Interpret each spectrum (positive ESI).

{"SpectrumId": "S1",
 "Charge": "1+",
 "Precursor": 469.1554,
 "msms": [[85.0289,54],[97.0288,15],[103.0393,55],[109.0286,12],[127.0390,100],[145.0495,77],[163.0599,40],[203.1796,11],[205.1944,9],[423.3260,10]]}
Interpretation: Main product ions: 163.0599 C6H11O5+, 145.0495 C6H9O4+, 103.0393 C4H7O3+, 85.0289 C4H5O2+. The ion is C18H29O14+. (p = 0.98). Elutes at 5.6 min.

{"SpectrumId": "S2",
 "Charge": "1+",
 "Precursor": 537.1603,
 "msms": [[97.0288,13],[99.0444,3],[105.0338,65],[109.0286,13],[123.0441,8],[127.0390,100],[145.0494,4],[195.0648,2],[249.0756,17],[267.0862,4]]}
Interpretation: Peaks explained: 267.0862 C13H15O6+, 249.0756 C13H13O5+, 123.0441 C7H7O2+, 109.0286 C6H5O2+, 105.0338 C7H5O+, 97.0288 C5H5O2+. The ion is C25H29O13+. Likely class: Benzene and substituted derivatives. (p = 0.95). Elutes at 5.8 min.

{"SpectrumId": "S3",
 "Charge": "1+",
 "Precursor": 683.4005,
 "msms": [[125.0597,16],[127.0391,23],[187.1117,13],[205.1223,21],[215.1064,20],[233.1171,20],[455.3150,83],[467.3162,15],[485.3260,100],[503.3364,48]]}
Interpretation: Peaks explained: 485.3260 C30H45O5+, 455.3150 C29H43O4+. C36H59O12+; most likely C36H58O12 as [M+H]+. No structure assigned. (p = 0.94). Elutes at 5.9 min.

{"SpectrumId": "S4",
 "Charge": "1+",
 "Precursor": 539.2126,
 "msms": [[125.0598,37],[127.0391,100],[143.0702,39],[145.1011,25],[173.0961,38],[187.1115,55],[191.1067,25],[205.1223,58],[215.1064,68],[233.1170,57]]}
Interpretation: Assigned ions: 233.1170 C14H17O3+, 215.1064 C14H15O2+, 205.1223 C13H17O2+, 187.1115 C13H15O+, 173.0961 C12H13O+, 143.0702 C7H11O3+. The ion is C26H35O12+. (p = 0.99). Elutes at 5.6 min.

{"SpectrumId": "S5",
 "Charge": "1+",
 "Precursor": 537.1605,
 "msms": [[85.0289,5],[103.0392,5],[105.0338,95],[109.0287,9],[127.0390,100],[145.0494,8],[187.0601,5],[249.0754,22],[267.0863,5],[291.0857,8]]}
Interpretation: Main product ions: 249.0754 C13H13O5+, 105.0338 C7H5O+. C25H29O13+; most likely C25H28O13 as [M+H]+. No structure assigned. Likely class: Benzene and substituted derivatives. (p = 0.95). Elutes at 5.7 min.

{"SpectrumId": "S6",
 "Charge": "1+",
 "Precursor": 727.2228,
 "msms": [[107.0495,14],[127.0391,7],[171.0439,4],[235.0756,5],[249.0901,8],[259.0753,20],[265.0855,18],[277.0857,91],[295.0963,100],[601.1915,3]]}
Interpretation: Peaks explained: 295.0963 C18H15O4+, 277.0857 C18H13O3+, 265.0855 C17H13O3+, 259.0753 C18H11O2+. Best formula C36H38O16 as [M+H]+; not identified further. Elutes at 5.8 min.

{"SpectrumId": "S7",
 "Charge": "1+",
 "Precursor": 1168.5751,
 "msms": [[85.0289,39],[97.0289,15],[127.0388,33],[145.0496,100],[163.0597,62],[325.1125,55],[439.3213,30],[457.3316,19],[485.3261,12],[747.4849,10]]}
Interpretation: Peaks explained: 325.1125 C12H21O10+, 163.0597 C6H11O5+, 145.0496 C6H9O4+, 85.0289 C4H5O2+. C54H90NO26+; most likely C54H86O26 as [M+NH4]+. No structure assigned. Likely class: Prenol lipids. (p = 0.98). Elutes at 5.6 min.

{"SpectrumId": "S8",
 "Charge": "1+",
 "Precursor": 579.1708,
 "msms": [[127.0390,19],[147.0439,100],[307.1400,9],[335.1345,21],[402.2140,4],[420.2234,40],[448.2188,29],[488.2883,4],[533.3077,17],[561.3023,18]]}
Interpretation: C27H31O14+; most likely C27H30O14 as [M+H]+. No structure assigned. (p = 0.97). Elutes at 5.4 min.

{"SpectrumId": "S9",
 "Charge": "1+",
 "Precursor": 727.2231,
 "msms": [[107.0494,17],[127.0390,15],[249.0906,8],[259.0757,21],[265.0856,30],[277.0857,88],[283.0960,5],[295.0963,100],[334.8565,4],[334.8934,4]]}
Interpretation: Peaks explained: 295.0963 C18H15O4+, 277.0857 C18H13O3+, 265.0856 C17H13O3+, 259.0757 C18H11O2+. Formula C36H38O16 ([M+H]+), rings plus double bonds: 18. No structure assigned. Elutes at 5.9 min.

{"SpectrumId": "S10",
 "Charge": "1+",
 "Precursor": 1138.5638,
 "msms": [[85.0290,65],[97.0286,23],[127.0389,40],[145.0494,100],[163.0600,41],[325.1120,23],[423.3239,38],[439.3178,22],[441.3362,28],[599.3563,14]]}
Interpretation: Main product ions: 145.0494 C6H9O4+, 85.0290 C4H5O2+. C53H84O25, [M+NH4]+: Saponarioside G or an isomer (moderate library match). CC1(C)CCC2(C(=O)OC3OC(COC4OC(CO)C(O)C(O)C4O)C(O)C(OC4OC(CO)C(O)C(O)C4O)C3O)C(O)CC3(C)C(=CCC4C5(C)CCC(OC6OCC(O)C(O)C6O)C(C)(C(=O)O)C5CCC43C)C2C1. Compound class: Lipids and lipid-like molecules / Prenol lipids. Elutes at 5.3 min.

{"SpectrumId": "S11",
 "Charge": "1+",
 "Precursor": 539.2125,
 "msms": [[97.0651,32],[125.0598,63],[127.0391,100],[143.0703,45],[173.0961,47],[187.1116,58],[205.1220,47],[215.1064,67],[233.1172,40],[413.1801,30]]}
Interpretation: Fragments: 215.1064 C14H15O2+, 187.1116 C13H15O+, 173.0961 C12H13O+, 125.0598 C7H9O2+. The ion is C26H35O12+. (p = 0.99). Elutes at 5.4 min.

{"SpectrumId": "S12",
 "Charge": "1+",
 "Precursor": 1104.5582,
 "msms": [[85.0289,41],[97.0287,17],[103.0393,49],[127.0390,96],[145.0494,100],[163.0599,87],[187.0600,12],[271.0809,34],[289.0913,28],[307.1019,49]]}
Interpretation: Fragments: 163.0599 C6H11O5+, 145.0494 C6H9O4+. C53H86NO23+; most likely C53H82O23 as [M+NH4]+. No structure assigned. (p = 1.00). Elutes at 5.7 min.

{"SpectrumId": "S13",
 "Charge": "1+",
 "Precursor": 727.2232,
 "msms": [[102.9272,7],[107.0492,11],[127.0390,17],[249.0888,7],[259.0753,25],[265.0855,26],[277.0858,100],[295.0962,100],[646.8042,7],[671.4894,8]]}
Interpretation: Peaks explained: 295.0962 C18H15O4+, 277.0858 C18H13O3+, 265.0855 C17H13O3+. Formula C36H38O16 ([M+H]+), rings plus double bonds: 18. No structure assigned. Elutes at 5.9 min.

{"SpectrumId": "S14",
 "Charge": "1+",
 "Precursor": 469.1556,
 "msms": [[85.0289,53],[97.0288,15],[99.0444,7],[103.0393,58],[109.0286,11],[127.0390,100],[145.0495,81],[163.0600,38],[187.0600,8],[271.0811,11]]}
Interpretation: Fragments: 163.0600 C6H11O5+, 145.0495 C6H9O4+, 103.0393 C4H7O3+, 85.0289 C4H5O2+. The ion is C18H29O14+. (p = 0.98). Elutes at 5.5 min.

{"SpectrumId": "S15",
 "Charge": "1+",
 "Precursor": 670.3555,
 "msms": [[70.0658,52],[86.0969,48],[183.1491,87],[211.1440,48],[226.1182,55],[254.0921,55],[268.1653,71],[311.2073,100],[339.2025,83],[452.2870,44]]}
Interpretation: Fragments: 339.2025 C16H27N4O4+, 268.1653 C13H22N3O3+, 254.0921 C14H12N3O2+, 183.1491 C10H19N2O+. C33H48N7O8+; most likely C33H47N7O8 as [M+H]+. No structure assigned. Likely class: Carboxylic acids and derivatives. (p = 0.98). Elutes at 5.6 min.

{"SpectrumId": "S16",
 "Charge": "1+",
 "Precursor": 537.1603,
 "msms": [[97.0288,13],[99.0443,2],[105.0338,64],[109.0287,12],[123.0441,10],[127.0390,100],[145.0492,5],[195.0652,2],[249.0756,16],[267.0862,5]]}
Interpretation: Fragments: 249.0756 C13H13O5+, 105.0338 C7H5O+. The ion is C25H29O13+. Likely class: Benzene and substituted derivatives. (p = 0.95). Elutes at 5.8 min.

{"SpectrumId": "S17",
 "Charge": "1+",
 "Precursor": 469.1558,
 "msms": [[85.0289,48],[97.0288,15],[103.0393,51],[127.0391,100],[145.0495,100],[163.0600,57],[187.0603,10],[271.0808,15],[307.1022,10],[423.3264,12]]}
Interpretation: Main product ions: 163.0600 C6H11O5+, 145.0495 C6H9O4+, 103.0393 C4H7O3+, 85.0289 C4H5O2+. The ion is C18H29O14+. (p = 0.98). Elutes at 5.9 min.

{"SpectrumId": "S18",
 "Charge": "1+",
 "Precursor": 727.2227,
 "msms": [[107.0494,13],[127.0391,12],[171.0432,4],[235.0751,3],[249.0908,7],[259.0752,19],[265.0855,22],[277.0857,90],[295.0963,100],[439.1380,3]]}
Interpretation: Assigned ions: 295.0963 C18H15O4+, 277.0857 C18H13O3+, 265.0855 C17H13O3+. C36H39O16+ fits the precursor and fragments; [M+H]+ of C36H38O16. Structure not assigned. Elutes at 5.8 min.

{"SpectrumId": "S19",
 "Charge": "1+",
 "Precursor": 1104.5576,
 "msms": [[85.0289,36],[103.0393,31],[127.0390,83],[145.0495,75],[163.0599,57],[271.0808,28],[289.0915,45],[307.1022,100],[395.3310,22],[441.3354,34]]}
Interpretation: Fragment formulas: 441.3354 C29H45O3+, 307.1022 C12H19O9+, 289.0915 C12H17O8+, 163.0599 C6H11O5+, 145.0495 C6H9O4+, 85.0289 C4H5O2+. C53H86NO23+; most likely C53H82O23 as [M+NH4]+. No structure assigned. (p = 1.00). Elutes at 5.7 min.

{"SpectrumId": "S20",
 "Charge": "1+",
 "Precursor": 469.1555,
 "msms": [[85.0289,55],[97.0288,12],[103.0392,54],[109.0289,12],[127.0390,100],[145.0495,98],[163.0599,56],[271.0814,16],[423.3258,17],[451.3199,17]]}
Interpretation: Main product ions: 163.0599 C6H11O5+, 145.0495 C6H9O4+, 85.0289 C4H5O2+. The ion is C18H29O14+. (p = 0.98). Elutes at 5.9 min.

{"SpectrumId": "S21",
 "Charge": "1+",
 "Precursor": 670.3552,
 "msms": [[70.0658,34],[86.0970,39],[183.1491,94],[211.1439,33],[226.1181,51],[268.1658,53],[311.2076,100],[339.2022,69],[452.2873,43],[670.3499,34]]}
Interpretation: Fragments: 311.2076 C15H27N4O3+, 268.1658 C13H22N3O3+, 183.1491 C10H19N2O+. C33H48N7O8+; most likely C33H47N7O8 as [M+H]+. No structure assigned. Likely class: Carboxylic acids and derivatives. (p = 0.98). Elutes at 5.7 min.

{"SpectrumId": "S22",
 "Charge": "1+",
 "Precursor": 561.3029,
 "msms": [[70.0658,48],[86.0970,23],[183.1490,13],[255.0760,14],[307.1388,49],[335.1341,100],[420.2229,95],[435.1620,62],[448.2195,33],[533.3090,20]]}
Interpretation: Main product ions: 435.1620 C18H23N6O7+, 420.2229 C20H30N5O5+, 335.1341 C15H19N4O5+, 70.0658 C4H8N+. C27H41N6O7+; most likely C27H40N6O7 as [M+H]+. No structure assigned. (p = 0.92). Elutes at 5.4 min.

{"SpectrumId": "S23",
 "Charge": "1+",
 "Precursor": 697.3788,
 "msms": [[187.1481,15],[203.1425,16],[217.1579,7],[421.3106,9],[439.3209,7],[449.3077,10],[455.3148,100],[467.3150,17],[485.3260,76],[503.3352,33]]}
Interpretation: C36H57O13+; most likely C36H56O13 as [M+H]+. No structure assigned. Likely class: Steroids and steroid derivatives. (p = 0.99). Elutes at 6.0 min.

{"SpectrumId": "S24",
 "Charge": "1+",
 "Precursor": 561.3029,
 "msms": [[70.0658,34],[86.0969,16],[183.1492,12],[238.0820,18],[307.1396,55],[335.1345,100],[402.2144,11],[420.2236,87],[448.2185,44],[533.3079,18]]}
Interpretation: Main product ions: 448.2185 C21H30N5O6+, 420.2236 C20H30N5O5+, 335.1345 C15H19N4O5+, 307.1396 C14H19N4O4+. C27H41N6O7+; most likely C27H40N6O7 as [M+H]+. No structure assigned. (p = 0.96). Elutes at 5.4 min.

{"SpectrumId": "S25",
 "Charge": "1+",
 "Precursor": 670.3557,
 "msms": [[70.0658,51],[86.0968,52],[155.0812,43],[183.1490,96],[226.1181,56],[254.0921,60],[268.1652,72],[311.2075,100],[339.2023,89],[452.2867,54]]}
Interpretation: C33H48N7O8+; most likely C33H47N7O8 as [M+H]+. No structure assigned. Likely class: Carboxylic acids and derivatives. (p = 0.98). Elutes at 5.6 min.

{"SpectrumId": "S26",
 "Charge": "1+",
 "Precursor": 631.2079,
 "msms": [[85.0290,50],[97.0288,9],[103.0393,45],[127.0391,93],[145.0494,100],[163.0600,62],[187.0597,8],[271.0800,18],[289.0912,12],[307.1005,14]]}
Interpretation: Main product ions: 163.0600 C6H11O5+, 145.0494 C6H9O4+, 103.0393 C4H7O3+, 85.0290 C4H5O2+. The ion is C24H39O19+. (p = 0.99). Elutes at 5.9 min.

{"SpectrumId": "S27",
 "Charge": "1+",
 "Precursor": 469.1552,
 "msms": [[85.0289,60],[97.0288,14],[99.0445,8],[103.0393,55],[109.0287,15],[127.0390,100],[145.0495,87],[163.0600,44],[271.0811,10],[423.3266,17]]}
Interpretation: Main product ions: 145.0495 C6H9O4+, 85.0289 C4H5O2+. The ion is C18H29O14+. (p = 0.98). Elutes at 5.6 min.

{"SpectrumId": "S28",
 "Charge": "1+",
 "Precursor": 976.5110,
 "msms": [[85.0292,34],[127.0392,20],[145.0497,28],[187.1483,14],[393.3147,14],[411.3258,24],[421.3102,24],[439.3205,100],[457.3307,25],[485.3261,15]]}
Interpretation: Fragment formulas: 457.3307 C29H45O4+, 439.3205 C29H43O3+, 421.3102 C29H41O2+, 411.3258 C28H43O2+, 145.0497 C6H9O4+, 85.0292 C4H5O2+. C47H78NO20+; most likely C47H74O20 as [M+NH4]+. No structure assigned. Likely class: Prenol lipids. (p = 0.97). Elutes at 5.3 min.

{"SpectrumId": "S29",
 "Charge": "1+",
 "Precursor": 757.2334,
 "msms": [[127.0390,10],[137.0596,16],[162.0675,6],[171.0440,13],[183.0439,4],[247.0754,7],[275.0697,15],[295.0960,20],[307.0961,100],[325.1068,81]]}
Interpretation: Fragment formulas: 325.1068 C19H17O5+, 307.0961 C19H15O4+. Formula only (level 4): C37H40O17, [M+H]+. Elutes at 5.9 min.

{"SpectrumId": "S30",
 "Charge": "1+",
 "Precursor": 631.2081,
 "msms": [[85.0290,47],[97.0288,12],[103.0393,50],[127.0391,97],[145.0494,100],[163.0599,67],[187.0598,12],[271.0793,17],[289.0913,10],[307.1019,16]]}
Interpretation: Fragment formulas: 307.1019 C12H19O9+, 163.0599 C6H11O5+, 145.0494 C6H9O4+, 103.0393 C4H7O3+, 97.0288 C5H5O2+, 85.0290 C4H5O2+. The ion is C24H39O19+. (p = 0.99). Elutes at 5.6 min.

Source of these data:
Source: Saponaria officinalis
MS platform: Orbitrap Fusion
Sample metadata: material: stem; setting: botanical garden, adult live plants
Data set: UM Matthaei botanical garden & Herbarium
Keywords: Plant peptides
Accession: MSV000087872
